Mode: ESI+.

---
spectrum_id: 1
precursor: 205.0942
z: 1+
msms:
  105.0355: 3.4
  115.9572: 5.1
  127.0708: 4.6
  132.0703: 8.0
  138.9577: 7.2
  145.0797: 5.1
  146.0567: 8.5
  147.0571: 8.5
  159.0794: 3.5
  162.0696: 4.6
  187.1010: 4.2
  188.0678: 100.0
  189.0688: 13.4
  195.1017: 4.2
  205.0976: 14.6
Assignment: Tryptophan, NC(Cc1c[nH]c2ccccc12)C(=O)O; C11H12N2O2, [M+H]+. No standard was run. Likely class: Indoles and derivatives. Retention 1.2 min.
Annotated peaks: m/z 188.0678 C11H10NO2+; m/z 205.0976 precursor
Structure candidates for C11H12N2O2 [M+H]+, most likely first: Tryptophan, NC(Cc1c[nH]c2ccccc12)C(=O)O, p=93%; not listed, p=7%

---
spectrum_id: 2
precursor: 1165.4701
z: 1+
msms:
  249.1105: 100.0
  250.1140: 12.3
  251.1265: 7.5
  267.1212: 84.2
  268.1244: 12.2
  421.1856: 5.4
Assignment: Composition C56H77O26+; not identified further. Likely class: Lignan glycosides. Retention 2.5 min.
Annotated peaks: m/z 249.1105 C14H17O4+; m/z 251.1265 C14H19O4+; m/z 267.1212 C14H19O5+
Structure candidates for C28H38O13 [2M+H]+, most likely first: Lyoniresinol 9'-glucoside, COc1cc(C2c3c(cc(OC)c(O)c3OC)CC(CO)C2COC2OC(CO)C(O)C(O)C2O)cc(OC)c1O, p=30%; Lyoniresinol 9-glucoside, COc1cc(C2c3c(cc(OC)c(O)c3OC)CC(COC3OC(CO)C(O)C(O)C3O)C2CO)cc(OC)c1O, p=12%; COc1cc(C2c3c(cc(OC)c(OC)c3O)CC(COC3OC(CO)C(O)C(O)C3O)C2CO)cc(O)c1OC, p=3%; not listed, p=55%

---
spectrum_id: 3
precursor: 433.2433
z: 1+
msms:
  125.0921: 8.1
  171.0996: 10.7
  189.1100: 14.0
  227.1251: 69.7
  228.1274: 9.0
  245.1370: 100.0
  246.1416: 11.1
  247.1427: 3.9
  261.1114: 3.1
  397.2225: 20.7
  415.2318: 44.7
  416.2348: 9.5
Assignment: Best ion formula, uncertain: C21H37O9+. Retention 3.4 min.
Annotated peaks: m/z 171.0996 C9H15O3+; m/z 189.1100 C9H17O4+; m/z 227.1251 C12H19O4+; m/z 245.1370 C12H21O5+; m/z 397.2225 C21H33O7+; m/z 415.2318 C21H35O8+

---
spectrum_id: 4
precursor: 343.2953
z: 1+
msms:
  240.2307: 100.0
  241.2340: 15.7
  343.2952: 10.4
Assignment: Composition C19H39N2O3+; not identified further. Likely class: Carboxylic acids and derivatives. Retention 3.6 min.
Annotated peaks: m/z 240.2307 C15H30NO+; m/z 343.2952 precursor

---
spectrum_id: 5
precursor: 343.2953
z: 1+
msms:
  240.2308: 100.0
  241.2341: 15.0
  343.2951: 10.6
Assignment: Composition C19H39N2O3+; not identified further. Likely class: Carboxylic acids and derivatives. Retention 3.7 min.
Annotated peaks: m/z 240.2308 C15H30NO+; m/z 343.2951 precursor

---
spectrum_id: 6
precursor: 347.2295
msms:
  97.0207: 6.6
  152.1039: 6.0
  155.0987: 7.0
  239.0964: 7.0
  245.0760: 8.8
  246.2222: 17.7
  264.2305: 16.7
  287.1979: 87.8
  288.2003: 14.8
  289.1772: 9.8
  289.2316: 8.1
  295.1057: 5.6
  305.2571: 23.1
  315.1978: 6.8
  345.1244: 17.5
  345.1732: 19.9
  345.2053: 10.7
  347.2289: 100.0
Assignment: Unassigned. Retention 3.9 min.

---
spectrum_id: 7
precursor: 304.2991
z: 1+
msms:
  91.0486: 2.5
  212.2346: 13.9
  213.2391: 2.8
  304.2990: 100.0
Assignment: Benzododecinium, CCCCCCCCCCCC[N+](C)(C)Cc1ccccc1 or a close isomer (C21H38N, [M]+). Retention 4.5 min.
Annotated peaks: m/z 212.2346 C14H30N+; m/z 304.2990 precursor
Structure candidates for C21H38N [M]+, most likely first: Benzododecinium, CCCCCCCCCCCC[N+](C)(C)Cc1ccccc1, p=94%; not listed, p=6%

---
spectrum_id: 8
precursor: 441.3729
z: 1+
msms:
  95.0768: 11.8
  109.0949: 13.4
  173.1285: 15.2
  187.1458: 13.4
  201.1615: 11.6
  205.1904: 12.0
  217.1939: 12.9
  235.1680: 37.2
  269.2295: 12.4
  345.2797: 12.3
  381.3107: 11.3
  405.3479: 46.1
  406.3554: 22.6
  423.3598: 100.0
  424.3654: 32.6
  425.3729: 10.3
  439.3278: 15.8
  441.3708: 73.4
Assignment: Likely formula C30H48O2 ([M+H]+, ion C30H49O2+). Retention 5.5 min.
Annotated peaks: m/z 187.1458 C14H19+; m/z 201.1615 C15H21+; m/z 217.1939 C16H25+; m/z 235.1680 C15H23O2+; m/z 345.2797 C23H37O2+; m/z 381.3107 C27H41O+; m/z 405.3479 C30H45+; m/z 423.3598 C30H47O+; m/z 441.3708 precursor

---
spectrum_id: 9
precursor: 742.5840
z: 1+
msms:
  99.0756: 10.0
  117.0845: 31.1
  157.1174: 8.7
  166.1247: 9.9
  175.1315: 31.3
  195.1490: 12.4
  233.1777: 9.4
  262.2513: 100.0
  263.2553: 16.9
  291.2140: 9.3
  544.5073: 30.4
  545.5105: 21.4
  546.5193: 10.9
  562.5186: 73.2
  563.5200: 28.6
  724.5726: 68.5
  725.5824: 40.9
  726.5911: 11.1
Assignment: Likely formula C42H79NO9 ([M+H]+, ion C42H80NO9+). Likely class: Sphingolipids. Retention 6.4 min.
Annotated peaks: m/z 175.1315 C9H19O3+; m/z 262.2513 C18H32N+; m/z 291.2140 C15H31O5+; m/z 544.5073 C36H66NO2+; m/z 546.5193 C36H68NO2+; m/z 562.5186 C36H68NO3+; m/z 724.5726 C42H78NO8+

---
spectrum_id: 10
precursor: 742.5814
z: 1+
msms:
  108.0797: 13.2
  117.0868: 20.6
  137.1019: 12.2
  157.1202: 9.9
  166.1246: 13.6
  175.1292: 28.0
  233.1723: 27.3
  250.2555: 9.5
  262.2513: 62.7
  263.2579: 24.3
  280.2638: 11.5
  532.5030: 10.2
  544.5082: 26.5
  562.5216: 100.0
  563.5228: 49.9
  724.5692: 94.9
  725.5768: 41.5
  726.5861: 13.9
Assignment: Likely formula C42H79NO9 ([M+H]+, ion C42H80NO9+). Likely class: Sphingolipids. Retention 6.5 min.
Annotated peaks: m/z 108.0797 C7H10N+; m/z 157.1202 C9H17O2+; m/z 233.1723 C12H25O4+; m/z 262.2513 C18H32N+; m/z 280.2638 C18H34NO+; m/z 532.5030 C35H66NO2+; m/z 544.5082 C36H66NO2+; m/z 562.5216 C36H68NO3+; m/z 724.5692 C42H78NO8+

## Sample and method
Species: Homo sapiens
Acquired on: maXis
Material: skin
Clinical group: healthy
Study: DrugMetabolism
Tags: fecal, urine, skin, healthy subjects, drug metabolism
